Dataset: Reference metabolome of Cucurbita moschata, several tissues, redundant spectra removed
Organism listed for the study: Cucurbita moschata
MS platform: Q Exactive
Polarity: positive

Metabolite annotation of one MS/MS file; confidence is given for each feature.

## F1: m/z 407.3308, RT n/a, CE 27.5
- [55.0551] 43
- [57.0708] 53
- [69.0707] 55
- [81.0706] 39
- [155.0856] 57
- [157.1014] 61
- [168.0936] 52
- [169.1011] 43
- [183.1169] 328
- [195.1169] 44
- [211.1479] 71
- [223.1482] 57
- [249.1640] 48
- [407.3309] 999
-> Tentative composition C29H43O+.
Fragment ions: 407.3309: C29H43O+ (precursor); 249.1640: C19H21+; 223.1482: C17H19+; 211.1479: C16H19+; 195.1169: C15H15+; 183.1169: C14H15+; 169.1011: C13H13+; 168.0936: C13H12+•; 157.1014: C12H13+; 155.0856: C12H11+; 81.0706: C6H9+; 69.0707: C5H9+; 57.0708: C4H9+; 55.0551: C4H7+

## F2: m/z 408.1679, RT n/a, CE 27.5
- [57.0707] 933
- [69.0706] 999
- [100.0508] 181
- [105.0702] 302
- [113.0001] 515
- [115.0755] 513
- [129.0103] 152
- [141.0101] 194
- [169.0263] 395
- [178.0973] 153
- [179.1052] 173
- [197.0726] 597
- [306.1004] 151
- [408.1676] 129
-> Likely formula C20H26ClN3O4 ([M+H]+, ion C20H27ClN3O4+). Likely class: Phenol ethers.
Fragment ions: 408.1676: C20H27ClN3O4+ (precursor); 306.1004: C15H17ClN3O2+; 197.0726: C11H14ClO+; 179.1052: C9H13N3O+•; 178.0973: C9H12N3O+; 169.0263: C5H10ClO4+; 141.0101: C7H6ClO+; 129.0103: C6H6ClO+; 115.0755: C6H11O2+; 113.0001: C2H6ClO3+; 105.0702: C8H9+; 100.0508: C3H6N3O+; 69.0706: C5H9+; 57.0707: C4H9+

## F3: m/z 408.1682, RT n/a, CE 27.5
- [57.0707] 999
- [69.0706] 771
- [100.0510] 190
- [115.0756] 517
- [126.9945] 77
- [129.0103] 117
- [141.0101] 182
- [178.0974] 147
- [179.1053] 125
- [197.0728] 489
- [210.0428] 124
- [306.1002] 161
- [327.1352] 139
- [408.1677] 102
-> Likely formula C20H26ClN3O4 ([M+H]+, ion C20H27ClN3O4+). Likely class: Phenol ethers.
Fragment ions: 408.1677: C20H27ClN3O4+ (precursor); 327.1352: C15H22ClN3O3+•; 210.0428: C9H9ClN3O+; 197.0728: C11H14ClO+; 179.1053: C9H13N3O+•; 178.0974: C9H12N3O+; 141.0101: C7H6ClO+; 129.0103: C6H6ClO+; 126.9945: C6H4ClO+; 115.0756: C6H11O2+; 100.0510: C3H6N3O+; 69.0706: C5H9+; 57.0707: C4H9+

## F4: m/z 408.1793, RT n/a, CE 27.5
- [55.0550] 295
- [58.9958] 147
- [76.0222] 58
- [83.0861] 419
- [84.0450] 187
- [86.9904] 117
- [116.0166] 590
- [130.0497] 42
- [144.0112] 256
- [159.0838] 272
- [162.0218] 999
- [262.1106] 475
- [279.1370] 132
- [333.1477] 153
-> Likely formula C16H29N3O7S ([M+H]+, ion C16H30N3O7S+).
Fragment ions: 262.1106: C11H20NO4S+; 162.0218: C5H8NO3S+; 159.0838: C8H15OS+; 144.0112: C5H6NO2S+; 130.0497: C5H8NO3+; 116.0166: C4H6NOS+; 86.9904: C3H3OS+; 84.0450: C4H6NO+; 83.0861: C6H11+; 76.0222: C2H6NS+; 58.9958: C2H3S+; 55.0550: C4H7+
Chance of each structure for C16H29N3O7S [M+H]+: 0.30 CCCC(CCO)SCC(NC(=O)CCC(N)C(=O)O)C(=O)NCC(=O)O; 0.70 something else

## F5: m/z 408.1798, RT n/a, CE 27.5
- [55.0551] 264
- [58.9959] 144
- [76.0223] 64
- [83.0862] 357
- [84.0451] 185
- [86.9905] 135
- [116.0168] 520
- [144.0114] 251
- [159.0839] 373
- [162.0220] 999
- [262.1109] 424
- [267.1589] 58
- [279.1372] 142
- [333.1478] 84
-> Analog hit: S-hexyl-glutathione | CCCCCCSCC(NC(=O)CCC(N)C(=O)O)C(=O)NCC(=O)O | [M+H]+ | delta +15.9949 | +O. (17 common, 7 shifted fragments) Formula C16H29N3O7S, [M+H]+. The link is tentative.
Fragment ions: 333.1478: C14H25N2O5S+ loss of C2H5NO2; 279.1372: C11H23N2O4S+; 262.1109: C11H20NO4S+; 162.0220: C5H8NO3S+; 159.0839: C8H15OS+; 144.0114: C5H6NO2S+; 116.0168: C4H6NOS+; 86.9905: C3H3OS+; 84.0451: C4H6NO+; 83.0862: C6H11+; 76.0223: C2H6NS+; 58.9959: C2H3S+; 55.0551: C4H7+

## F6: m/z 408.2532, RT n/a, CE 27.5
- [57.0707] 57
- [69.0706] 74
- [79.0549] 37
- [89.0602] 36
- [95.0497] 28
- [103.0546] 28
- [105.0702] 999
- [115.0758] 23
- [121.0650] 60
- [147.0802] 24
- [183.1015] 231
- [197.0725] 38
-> Tentative composition C26H34NO3+.
Fragment ions: 183.1015: C10H15O3+; 121.0650: C8H9O+; 105.0702: C8H9+; 69.0706: C5H9+; 57.0707: C4H9+

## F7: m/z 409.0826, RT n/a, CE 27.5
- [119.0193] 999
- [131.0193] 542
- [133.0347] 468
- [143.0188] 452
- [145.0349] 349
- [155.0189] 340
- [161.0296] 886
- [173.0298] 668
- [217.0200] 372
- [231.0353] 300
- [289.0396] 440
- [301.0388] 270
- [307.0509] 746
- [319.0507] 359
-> Not annotated.

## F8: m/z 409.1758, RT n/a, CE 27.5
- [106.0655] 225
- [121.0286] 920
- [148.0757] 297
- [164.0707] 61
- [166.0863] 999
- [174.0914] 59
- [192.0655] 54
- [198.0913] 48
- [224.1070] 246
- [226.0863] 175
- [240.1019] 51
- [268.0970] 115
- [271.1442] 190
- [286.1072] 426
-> Likely formula C23H24N2O5 ([M+H]+, ion C23H25N2O5+). Likely class: Benzene and substituted derivatives.
Fragment ions: 286.1072: C16H16NO4+; 271.1442: C16H19N2O2+; 268.0970: C16H14NO3+; 240.1019: C15H14NO2+; 226.0863: C14H12NO2+; 224.1070: C15H14NO+; 198.0913: C13H12NO+; 192.0655: C10H10NO3+; 174.0914: C11H12NO+; 166.0863: C9H12NO2+; 164.0707: C9H10NO2+; 148.0757: C9H10NO+; 121.0286: C7H5O2+; 106.0655: C7H8N+

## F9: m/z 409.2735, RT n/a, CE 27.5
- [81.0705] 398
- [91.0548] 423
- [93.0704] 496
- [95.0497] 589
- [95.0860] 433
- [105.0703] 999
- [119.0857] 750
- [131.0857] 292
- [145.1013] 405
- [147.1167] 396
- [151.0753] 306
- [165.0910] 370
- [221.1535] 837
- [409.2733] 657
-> Composition C27H37O3+; not identified further.
Fragment ions: 409.2733: C27H37O3+ (precursor); 221.1535: C14H21O2+; 165.0910: C10H13O2+; 151.0753: C9H11O2+; 147.1167: C11H15+; 145.1013: C11H13+; 131.0857: C10H11+; 119.0857: C9H11+; 105.0703: C8H9+; 95.0860: C7H11+; 95.0497: C6H7O+; 93.0704: C7H9+; 91.0548: C7H7+; 81.0705: C6H9+

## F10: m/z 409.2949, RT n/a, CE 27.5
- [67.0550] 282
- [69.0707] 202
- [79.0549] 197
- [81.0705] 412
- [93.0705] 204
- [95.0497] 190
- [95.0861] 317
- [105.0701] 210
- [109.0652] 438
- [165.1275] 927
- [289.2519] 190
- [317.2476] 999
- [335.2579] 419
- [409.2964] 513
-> Likely formula C24H40O5 ([M+H]+, ion C24H41O5+). Likely class: Fatty Acyls.
Fragment ions: 409.2964: C24H41O5+ (precursor); 335.2579: C21H35O3+ loss of C3H6O2; 317.2476: C21H33O2+ loss of C3H8O3; 165.1275: C11H17O+; 109.0652: C7H9O+; 105.0701: C8H9+; 95.0861: C7H11+; 95.0497: C6H7O+; 93.0705: C7H9+; 81.0705: C6H9+; 79.0549: C6H7+; 69.0707: C5H9+; 67.0550: C5H7+

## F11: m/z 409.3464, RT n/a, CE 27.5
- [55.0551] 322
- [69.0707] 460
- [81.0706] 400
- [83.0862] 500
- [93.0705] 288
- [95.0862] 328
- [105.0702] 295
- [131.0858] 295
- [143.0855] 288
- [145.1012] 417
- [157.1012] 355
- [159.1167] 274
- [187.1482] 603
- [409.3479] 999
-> Composition C29H45O+; not identified further. Likely class: Steroids and steroid derivatives.
Fragment ions: 409.3479: C29H45O+ (precursor); 187.1482: C14H19+; 159.1167: C12H15+; 157.1012: C12H13+; 145.1012: C11H13+; 143.0855: C11H11+; 131.0858: C10H11+; 105.0702: C8H9+; 95.0862: C7H11+; 93.0705: C7H9+; 83.0862: C6H11+; 81.0706: C6H9+; 69.0707: C5H9+; 55.0551: C4H7+

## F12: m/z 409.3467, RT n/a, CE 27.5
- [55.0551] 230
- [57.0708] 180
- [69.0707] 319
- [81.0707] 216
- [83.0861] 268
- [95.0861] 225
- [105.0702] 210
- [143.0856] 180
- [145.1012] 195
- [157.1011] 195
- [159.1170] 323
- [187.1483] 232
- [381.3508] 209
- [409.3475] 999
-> Composition C29H45O+; not identified further.
Fragment ions: 409.3475: C29H45O+ (precursor); 187.1483: C14H19+; 159.1170: C12H15+; 157.1011: C12H13+; 145.1012: C11H13+; 143.0856: C11H11+; 105.0702: C8H9+; 95.0861: C7H11+; 83.0861: C6H11+; 81.0707: C6H9+; 69.0707: C5H9+; 57.0708: C4H9+; 55.0551: C4H7+
